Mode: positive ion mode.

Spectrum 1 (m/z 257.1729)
strong (>30%): 207.1361 [C13H19O2+ loss of CH6O2] 225.1465 [C13H21O3+ loss of CH4O]
medium (5-30%): 121.1002 [C9H13+] 123.0795 [C8H11O+] 133.1001 [C10H13+] 135.0793 [C9H11O+] 137.0951 [C9H13O+] 147.1156 [C11H15+] 149.0948 151.1104 [C10H15O+] 161.1310 [C12H17+ loss of C2H8O4] 165.1258 [C11H17O+ loss of C3H8O3] 169.0997 [C13H13+ loss of CH12O4] 175.1102 [C12H15O+ loss of C2H10O3] 175.1466 [C13H19+ loss of CH6O4] 179.1415 [C12H19O+ loss of C2H6O3] 189.1257 [C13H17O+ loss of CH8O3] 193.1205 [C12H17O2+ loss of C2H8O2] 197.1310 221.1516 [C14H21O2+ loss of 2 H2O] 239.1620 [C14H23O3+ loss of H2O] 257.1735 [C14H25O4+ precursor]
Assignment: Ion formula C14H25O4+; adduct and structure open. Retention 7.6 min.

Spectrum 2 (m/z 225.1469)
strong (>30%): 147.1155 [C11H15+ loss of C2H6O3] 151.1104 [C10H15O+ loss of C3H6O2] 165.1259 [C11H17O+ loss of C2H4O2] 193.1205 [C12H17O2+ loss of CH4O] 207.1361 [C13H19O2+ loss of H2O] 225.1465 [C13H21O3+ precursor]
medium (5-30%): 121.1002 [C9H13+] 123.0794 [C8H11O+] 123.1159 [C9H15+] 125.0586 [C7H9O2+] 133.1001 [C10H13+ loss of C3H8O3] 135.0793 [C9H11O+ loss of C4H10O2] 137.0950 [C9H13O+ loss of C4H8O2] 147.0793 [C10H11O+ loss of C3H10O2] 149.0948 [C10H13O+ loss of C3H8O2] 151.0740 [C9H11O2+ loss of C4H10O] 161.1310 [C12H17+ loss of CH2O2 + H2O] 165.0895 [C10H13O2+ loss of C3H8O] 175.1101 [C12H15O+ loss of CH6O2] 179.1414 [C12H19O+ loss of CH2O2] 189.1257 [C13H17O+ loss of 2 H2O] 197.1519 [C12H21O2+ loss of CO]
Assignment: Ion formula C13H21O3+; adduct and structure open. Retention 7.6 min.

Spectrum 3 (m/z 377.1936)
strong (>30%): 377.1915 [C21H29O6+ precursor]
medium (5-30%): 229.1205 [C15H17O2+] 238.2142 239.1408 [C17H19O+] 257.1512 [C17H21O2+] 271.1313 [C17H19O3+] 271.1672 [C18H23O2+] 274.1912 [C18H26O2+•] 281.1512 [C19H21O2+ loss of C2H8O4] 285.1459 [C18H21O3+ loss of C3H8O3] 299.1255 [C18H19O4+ loss of C3H10O2] 299.1617 [C19H23O3+ loss of C2H6O3] 303.1562 [C18H23O4+ loss of C3H6O2] 313.1769 [C20H25O3+ loss of CH2O2 + H2O] 317.1357 [C18H21O5+ loss of C3H8O] 317.1719 [C19H25O4+ loss of C2H4O2] 327.1564 [C20H23O4+ loss of CH6O2] 331.1873 [C20H27O4+ loss of CH2O2] 341.1721 [C21H25O4+ loss of 2 H2O] 345.1294 345.1664 [C20H25O5+ loss of CH4O] 359.1822 [C21H27O5+ loss of H2O]
Assignment: Ion formula C21H29O6+; adduct and structure open. Retention 7.6 min.

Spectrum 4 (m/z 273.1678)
strong (>30%): 139.1106 [C9H15O+] 163.1103 [C11H15O+] 167.1052 [C10H15O2+] 191.1049 [C12H15O2+ loss of C2H10O3] 209.1154 [C12H17O3+ loss of C2H8O2] 227.1258 [C12H19O4+ loss of C2H6O]
medium (5-30%): 121.1002 [C9H13+] 125.0587 [C7H9O2+] 131.0844 [C10H11+] 135.1157 [C10H15+] 145.0999 [C11H13+] 149.0948 [C10H13O+] 173.0947 [C12H13O+] 181.1207 [C11H17O2+ loss of C3H8O3] 195.1362 [C12H19O2+ loss of C2H6O3] 241.1415 [C13H21O4+ loss of CH4O] 255.2126 273.1651 [C14H25O5+ precursor]
weak (<5%): 147.1154 [C11H15+] 153.1261 [C10H17O+] 213.1257 213.1465 [C12H21O3+ loss of C2H4O2]
Assignment: Ion C14H25O5+, likely [M+H]+ of C14H24O5; structure open. Retention 7.6 min.

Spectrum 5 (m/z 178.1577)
strong (>30%): 178.1574 [C12H20N+ precursor]
medium (5-30%): 133.1001 [C10H13+ loss of C2H7N] 162.1263 [C11H16N+ loss of CH4] 176.1419
weak (<5%): 120.0798 [C8H10N+ loss of C4H10] 134.0953 [C9H12N+ loss of C3H8] 136.1109 [C9H14N+ loss of C3H6] 137.0778 148.1108 [C10H14N+ loss of C2H6] 149.1188
Assignment: Ion C12H20N+, likely [M+H]+ of C12H19N; structure open. Likely class: Benzene and substituted derivatives. Retention 7.7 min.
Possible structures for C12H19N [M+H]+ (probability): 2,6-Diisopropylaniline, CC(C)c1cccc(C(C)C)c1N: 31%; other: 69%

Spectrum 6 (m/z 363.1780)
strong (>30%): 363.1758 [C20H27O6+ precursor]
medium (5-30%): 197.1307 [C15H17+] 225.1254 [C16H17O+] 229.1209 [C15H17O2+] 239.1408 [C17H19O+] 243.1357 [C16H19O2+] 257.1513 [C17H21O2+] 267.1357 [C18H19O2+ loss of C2H8O4] 271.1313 [C17H19O3+ loss of C3H8O3] 271.1663 [C18H23O2+ loss of C2H4O4] 285.1460 [C18H21O3+ loss of C2H6O3] 289.1410 [C17H21O4+ loss of C3H6O2] 299.1619 [C19H23O3+ loss of CH2O2 + H2O] 301.2906 303.1561 [C18H23O4+ loss of C2H4O2] 313.1409 [C19H21O4+ loss of CH6O2] 317.1718 [C19H25O4+ loss of CH2O2] 327.1553 [C20H23O4+ loss of 2 H2O] 331.1508 [C19H23O5+ loss of CH4O] 331.1868 345.1664 [C20H25O5+ loss of H2O] 345.2032
Assignment: Ion C20H27O6+, likely [M+H]+ of C20H26O6; structure open. Retention 7.7 min.

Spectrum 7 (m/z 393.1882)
strong (>30%): 393.1859 [C21H29O7+ precursor]
medium (5-30%): 227.1050 [C15H15O2+] 241.1201 [C16H17O2+] 255.1358 [C17H19O2+] 269.1511 [C18H21O2+] 273.1462 [C17H21O3+] 283.1302 [C18H19O3+] 287.1614 [C18H23O3+] 297.1462 [C19H21O3+ loss of C2H8O4] 301.1405 [C18H21O4+ loss of C3H8O3] 315.1561 [C19H23O4+ loss of C2H6O3] 319.1504 [C18H23O5+ loss of C3H6O2] 325.1402 [C20H21O4+ loss of CH8O3] 329.1713 [C20H25O4+ loss of CH2O2 + H2O] 333.1656 343.1515 [C20H23O5+ loss of CH6O2] 347.1813 [C20H27O5+ loss of CH2O2] 352.2335 357.1669 [C21H25O5+ loss of 2 H2O] 361.1615 [C20H25O6+ loss of CH4O] 375.1765 [C21H27O6+ loss of H2O] 375.2127
Assignment: Ion C21H29O7+, likely [M+H]+ of C21H28O7; structure open. Retention 7.7 min.

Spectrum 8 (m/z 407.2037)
strong (>30%): 407.2014 [C22H31O7+ precursor]
medium (5-30%): 255.1354 [C17H19O2+] 269.1146 269.1512 [C18H21O2+] 273.1465 [C17H21O3+] 283.1299 297.1463 [C19H21O3+] 301.1412 [C18H21O4+] 311.1614 [C20H23O3+ loss of C2H8O4] 315.1564 [C19H23O4+ loss of C3H8O3] 329.1357 [C19H21O5+ loss of C3H10O2] 329.1714 [C20H25O4+ loss of C2H6O3] 343.1512 [C20H23O5+ loss of C2H8O2] 343.1866 [C21H27O4+ loss of CH2O2 + H2O] 347.1812 [C20H27O5+ loss of C2H4O2] 357.1665 [C21H25O5+ loss of CH6O2] 371.1826 [C22H27O5+ loss of 2 H2O] 371.2151 375.1392 375.1766 [C21H27O6+ loss of CH4O] 389.1937 [C22H29O6+ loss of H2O] 389.2284
Assignment: Ion C22H31O7+, likely [M+H]+ of C22H30O7; structure open. Retention 7.7 min.

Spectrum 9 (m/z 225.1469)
strong (>30%): 147.1156 [C11H15+ loss of C2H6O3] 151.1104 [C10H15O+ loss of C3H6O2] 165.1259 [C11H17O+ loss of C2H4O2] 175.1102 [C12H15O+ loss of CH6O2] 193.1206 [C12H17O2+ loss of CH4O] 225.1465 [C13H21O3+ precursor]
medium (5-30%): 123.0795 [C8H11O+] 133.1001 [C10H13+ loss of C3H8O3] 157.0997 [C12H13+ loss of CH8O3] 207.1362 [C13H19O2+ loss of H2O]
weak (<5%): 123.1158 [C9H15+] 179.1416 [C12H19O+ loss of CH2O2]
Assignment: Ion formula C13H21O3+; adduct and structure open. Retention 7.7 min.

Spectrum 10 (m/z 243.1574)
strong (>30%): 147.1155 [C11H15+ loss of C2H8O4] 165.1259 [C11H17O+ loss of C2H6O3] 175.1102 [C12H15O+ loss of CH8O3] 193.1205 [C12H17O2+ loss of CH6O2]
medium (5-30%): 121.1002 [C9H13+] 123.0795 [C8H11O+] 123.1158 [C9H15+] 133.1000 [C10H13+] 151.1104 [C10H15O+ loss of C3H8O3] 207.1363 [C13H19O2+ loss of 2 H2O] 211.1311 [C12H19O3+ loss of CH4O] 225.1465 [C13H21O3+ loss of H2O]
weak (<5%): 157.0998 [C12H13+ loss of CH10O4] 183.1151 197.1307 197.1517 [C12H21O2+ loss of CH2O2] 225.1276 229.1416 [C12H21O4+ loss of CH2]
Assignment: Ion C13H23O4+, likely [M+H]+ of C13H22O4; structure open. Retention 7.7 min.

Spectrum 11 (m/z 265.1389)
strong (>30%): 265.1389 [C13H22NaO4+ precursor]
medium (5-30%): 145.0998 [C11H13+] 149.0584 159.1155 [C12H15+] 187.1100 [C13H15O+ loss of H7NaO3] 191.1049 [C12H15O2+ loss of CH7NaO2] 205.1204 [C13H17O2+ loss of H5NaO2] 233.1155 247.1307
weak (<5%): 121.1001 [C9H13+] 123.0794 [C8H11O+] 131.0845 [C10H11+] 133.0999 [C10H13+] 149.0951 [C10H13O+] 163.0740 [C10H11O2+] 163.1103 [C11H15O+] 173.0945 [C12H13O+ loss of CH9NaO3] 177.1256 [C12H17O+ loss of CH5NaO3] 205.0847 219.1359 219.1730 247.1670
Assignment: Ion C13H22NaO4+, likely [M+Na]+ of C13H22O4; structure open. Another ion of the same compound would help confirm this. Retention 7.8 min.

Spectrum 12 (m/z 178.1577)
strong (>30%): 178.1574 [C12H20N+ precursor]
medium (5-30%): 133.1001 [C10H13+ loss of C2H7N] 162.1263 [C11H16N+ loss of CH4] 176.1419
weak (<5%): 120.0799 [C8H10N+ loss of C4H10] 134.0953 [C9H12N+ loss of C3H8] 136.1109 [C9H14N+ loss of C3H6] 137.0779 148.1108 [C10H14N+ loss of C2H6] 149.1187
Assignment: Ion C12H20N+, likely [M+H]+ of C12H19N; structure open. Likely class: Benzene and substituted derivatives. Retention 7.8 min.
Possible structures for C12H19N [M+H]+ (probability): 2,6-Diisopropylaniline, CC(C)c1cccc(C(C)C)c1N: 31%; other: 69%

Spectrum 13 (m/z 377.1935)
strong (>30%): 299.1615 [C19H23O3+ loss of C2H6O3] 345.1662 [C20H25O5+ loss of CH4O] 377.1912 [C21H29O6+ precursor]
medium (5-30%): 211.1096 [C15H15O+] 239.1408 [C17H19O+] 243.1354 [C16H19O2+] 253.1565 [C18H21O+] 257.1512 [C17H21O2+] 271.1308 [C17H19O3+] 271.1666 [C18H23O2+] 281.1512 [C19H21O2+ loss of C2H8O4] 285.1460 [C18H21O3+ loss of C3H8O3] 299.1256 [C18H19O4+ loss of C3H10O2] 303.1565 [C18H23O4+ loss of C3H6O2] 313.1772 [C20H25O3+ loss of CH2O2 + H2O] 317.1358 [C18H21O5+ loss of C3H8O] 317.1718 [C19H25O4+ loss of C2H4O2] 327.1559 [C20H23O4+ loss of CH6O2] 331.1874 [C20H27O4+ loss of CH2O2] 345.1302 359.1451 359.1820 [C21H27O5+ loss of H2O]
Assignment: Ion C21H29O6+, likely [M+H]+ of C21H28O6; structure open. Retention 7.8 min.

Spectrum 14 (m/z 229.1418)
strong (>30%): 147.1155 [C11H15+ loss of CH6O4] 165.1260 [C11H17O+ loss of CH2O2 + H2O] 175.1102 [C12H15O+ loss of 3 H2O] 229.1414 [C12H21O4+ precursor]
medium (5-30%): 157.0998 [C12H13+ loss of H8O4] 193.1206 [C12H17O2+ loss of 2 H2O]
weak (<5%): 149.0948 [C10H13O+ loss of C2H8O3] 211.1310 [C12H19O3+ loss of H2O]
Assignment: Ion formula C12H21O4+; adduct and structure open. Retention 7.8 min.

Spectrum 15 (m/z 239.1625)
strong (>30%): 207.1360 [C13H19O2+ loss of CH4O] 239.1620 [C14H23O3+ precursor]
medium (5-30%): 121.1002 [C9H13+] 123.0794 [C8H11O+] 123.1158 [C9H15+] 125.0586 [C7H9O2+] 133.1000 [C10H13+] 135.1156 [C10H15+] 137.0948 [C9H13O+] 145.1000 [C11H13+ loss of C3H10O3] 147.1155 [C11H15+ loss of C3H8O3] 161.0946 [C11H13O+ loss of C3H10O2] 161.1310 [C12H17+ loss of C2H6O3] 163.1102 [C11H15O+ loss of C3H8O2] 165.0896 [C10H13O2+ loss of C4H10O] 179.1051 [C11H15O2+ loss of C3H8O] 179.1414 [C12H19O+ loss of C2H4O2] 185.1308 [C14H17+ loss of 3 H2O] 189.1258 [C13H17O+ loss of CH6O2] 197.1518 [C12H21O2+ loss of C2H2O] 211.1674 [C13H23O2+ loss of CO] 221.1515 [C14H21O2+ loss of H2O]
Assignment: Ion formula C14H23O3+; adduct and structure open. Retention 7.8 min.

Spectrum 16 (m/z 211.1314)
strong (>30%): 123.0794 [C8H11O+ loss of C4H8O2] 133.1000 [C10H13+ loss of C2H6O3] 147.1155 [C11H15+ loss of CH2O2 + H2O] 151.1104 [C10H15O+ loss of C2H4O2] 157.0997 [C12H13+ loss of 3 H2O] 165.1259 [C11H17O+ loss of CH2O2] 175.1102 [C12H15O+ loss of 2 H2O] 179.1050 [C11H15O2+ loss of CH4O]
medium (5-30%): 121.1002 [C9H13+ loss of C3H6O3] 123.1158 [C9H15+ loss of C3H4O3] 128.9496 129.0688 [C10H9+ loss of C2H10O3] 131.0845 [C10H11+ loss of C2H8O3] 137.0949 [C9H13O+ loss of C3H6O2] 149.0947 [C10H13O+ loss of C2H6O2] 151.0740 [C9H11O2+ loss of C3H8O] 161.0947 [C11H13O+ loss of CH6O2] 169.9758 193.1206 [C12H17O2+ loss of H2O] 211.1310 [C12H19O3+ precursor]
weak (<5%): 146.9603 147.0794 [C10H11O+ loss of C2H8O2]
Assignment: Ion formula C12H19O3+; adduct and structure open. Retention 7.8 min.

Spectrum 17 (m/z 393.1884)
strong (>30%): 393.1858 [C21H29O7+ precursor]
medium (5-30%): 213.1253 [C15H17O+] 218.1281 [C14H18O2+•] 241.1204 [C16H17O2+] 255.1348 [C17H19O2+] 273.1458 [C17H21O3+] 283.1306 [C18H19O3+] 283.1668 [C19H23O2+] 287.1617 [C18H23O3+] 297.1463 [C19H21O3+ loss of C2H8O4] 301.1407 [C18H21O4+ loss of C3H8O3] 315.1196 [C18H19O5+ loss of C3H10O2] 315.1563 [C19H23O4+ loss of C2H6O3] 329.1347 [C19H21O5+ loss of C2H8O2] 329.1708 333.1662 [C19H25O5+ loss of C2H4O2] 343.1515 [C20H23O5+ loss of CH6O2] 343.1877 347.1824 [C20H27O5+ loss of CH2O2] 361.1609 [C20H25O6+ loss of CH4O] 375.1767 [C21H27O6+ loss of H2O] 375.2135
Assignment: Ion C21H29O7+, likely [M+H]+ of C21H28O7; structure open. Retention 7.9 min.

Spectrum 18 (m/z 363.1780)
strong (>30%): 363.1757 [C20H27O6+ precursor]
medium (5-30%): 133.1001 [C10H13+] 225.1255 [C16H17O+] 229.1205 [C15H17O2+] 239.1410 [C17H19O+] 243.1359 [C16H19O2+] 253.1201 [C17H17O2+] 257.1511 [C17H21O2+] 267.1353 [C18H19O2+ loss of C2H8O4] 271.1302 [C17H19O3+ loss of C3H8O3] 285.1461 [C18H21O3+ loss of C2H6O3] 285.1824 [C19H25O2+ loss of CH2O4] 289.1405 [C17H21O4+ loss of C3H6O2] 299.1624 [C19H23O3+ loss of CH2O2 + H2O] 303.1564 [C18H23O4+ loss of C2H4O2] 313.1409 [C19H21O4+ loss of CH6O2] 313.1765 317.1720 [C19H25O4+ loss of CH2O2] 327.1557 [C20H23O4+ loss of 2 H2O] 331.1506 [C19H23O5+ loss of CH4O] 345.1660 [C20H25O5+ loss of H2O] 345.2025
Assignment: Ion C20H27O6+, likely [M+H]+ of C20H26O6; structure open. Retention 7.9 min.

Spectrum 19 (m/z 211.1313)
strong (>30%): 183.1363 [C11H19O2+ loss of CO]
medium (5-30%): 123.0794 [C8H11O+ loss of C4H8O2] 123.1158 [C9H15+ loss of C3H4O3] 133.1001 [C10H13+ loss of C2H6O3] 137.0949 [C9H13O+ loss of C3H6O2] 147.1155 [C11H15+ loss of CH2O2 + H2O] 151.1104 [C10H15O+ loss of C2H4O2] 165.1259 [C11H17O+ loss of CH2O2] 165.1623 179.1050 [C11H15O2+ loss of CH4O] 211.1310 [C12H19O3+ precursor]
weak (<5%): 121.1002 [C9H13+ loss of C3H6O3]
Assignment: Ion formula C12H19O3+; adduct and structure open. Retention 7.9 min.

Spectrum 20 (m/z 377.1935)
strong (>30%): 274.1908 [C18H26O2+•] 345.1662 [C20H25O5+ loss of CH4O] 377.1916 [C21H29O6+ precursor]
medium (5-30%): 229.1202 [C15H17O2+] 239.1409 [C17H19O+] 253.1563 [C18H21O+] 257.1149 [C16H17O3+] 257.1507 [C17H21O2+] 271.1302 [C17H19O3+] 271.1664 [C18H23O2+] 281.1513 [C19H21O2+ loss of C2H8O4] 285.1460 [C18H21O3+ loss of C3H8O3] 299.1260 [C18H19O4+ loss of C3H10O2] 299.1617 [C19H23O3+ loss of C2H6O3] 303.1565 [C18H23O4+ loss of C3H6O2] 313.1762 [C20H25O3+ loss of CH2O2 + H2O] 317.1347 [C18H21O5+ loss of C3H8O] 317.1715 [C19H25O4+ loss of C2H4O2] 327.1569 [C20H23O4+ loss of CH6O2] 331.1869 [C20H27O4+ loss of CH2O2] 341.1715 [C21H25O4+ loss of 2 H2O] 359.1817 [C21H27O5+ loss of H2O]
Assignment: Ion C21H29O6+, likely [M+H]+ of C21H28O6; structure open. Retention 7.9 min.

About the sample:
Mass spectrometer: Orbitrap Fusion
Preparation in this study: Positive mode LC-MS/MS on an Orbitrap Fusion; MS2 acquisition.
Method: positive mode, MS2, Orbitrap Fusion
Dataset: DOM Interlab-LCMS 2021 - lab20
